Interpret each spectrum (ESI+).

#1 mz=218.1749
[78.0552,30] C2H8NO2+ loss of C9H16O
[102.0915,6] C5H12NO+ loss of C6H12O2
[118.0862,100] C5H12NO2+ loss of C6H12O
[123.1169,5] C9H15+ loss of C2H9NO3
[128.9511,7]
[146.9615,7]
[172.9523,17]
[176.9721,20]
[190.9631,8]
[218.1754,32] C11H24NO3+ precursor
C11H24NO3+; most likely C11H23NO3 as [M+H]+. No structure assigned. Eluted at 0.3 min.

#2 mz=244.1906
[50.0794,5]
[87.0442,30] C4H7O2+ loss of C9H19NO
[104.0706,10] C4H10NO2+ loss of C9H16O
[112.9925,7]
[144.1019,56] C7H14NO2+ loss of C6H12O
[221.9035,7]
[225.1460,7]
[244.1910,100] C13H26NO3+ precursor
C13H26NO3+; most likely C13H25NO3 as [M+H]+. No structure assigned. Class: Piperidines. Eluted at 0.5 min.
Possible structures for C13H25NO3 [M+H]+ (probability): CC(=O)OCCN1C(C)(C)CC(O)CC1(C)C (in silico): 0.13; CC1(C)CC(O)CC(C)(C)N1CCCC(=O)O: 0.06; none of these: 0.81

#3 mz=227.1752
[100.1119,4] C6H14N+ loss of C6H9NO2
[114.0914,100] C6H12NO+ loss of C6H11NO
[123.9454,4]
[128.9505,10]
[146.9616,4]
[163.9404,30]
[181.9512,18]
[186.9563,9]
[203.9383,15]
[227.1756,26] C12H23N2O2+ precursor
Composition C12H23N2O2+; not identified further. Eluted at 0.9 min.

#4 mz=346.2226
[62.0605,8] C2H8NO+
[102.0914,100] C5H12NO+
[123.1168,20] C9H15+
[346.2226,47] C17H32NO6+ precursor
C17H32NO6+; most likely C17H31NO6 as [M+H]+. No structure assigned. Eluted at 1.1 min.
Possible structures for C17H31NO6 [M+H]+ (probability): CC1(C)CC(OC(=O)CCC(=O)OCCO)CC(C)(C)N1CCO (in silico): 0.16; CC1(C)CC(OCCOC(=O)CCC(=O)O)CC(C)(C)N1CCO (in silico): 0.05; none of these: 0.79

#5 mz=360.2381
[62.0605,14] C2H8NO+
[84.0808,7] C5H10N+
[99.0439,8] C5H7O2+
[102.0914,92] C5H12NO+
[106.0860,8] C4H12NO2+
[115.0391,5] C5H7O3+
[123.1168,20] C9H15+
[146.1176,58] C7H16NO2+
[159.0652,30] C7H11O4+
[360.2381,100] C18H34NO6+ precursor
C18H34NO6+; most likely C18H33NO6 as [M+H]+. No structure assigned. Eluted at 2.4 min.
Possible structures for C18H33NO6 [M+H]+ (probability): COC(=O)CCC(=O)OC1CC(C)(C)N(OCC(C)(C)O)C(C)(C)C1: 0.04; CC(C)(O)CON1C(C)(C)CC(OC(=O)CCCC(=O)O)CC1(C)C: 0.03; CC1(C)CC(O)CC(C)(C)N1CCOCCOC(=O)CCCC(=O)O (in silico): 0.03; none of these: 0.90

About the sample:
Mass spectrometer: Q Exactive
Sample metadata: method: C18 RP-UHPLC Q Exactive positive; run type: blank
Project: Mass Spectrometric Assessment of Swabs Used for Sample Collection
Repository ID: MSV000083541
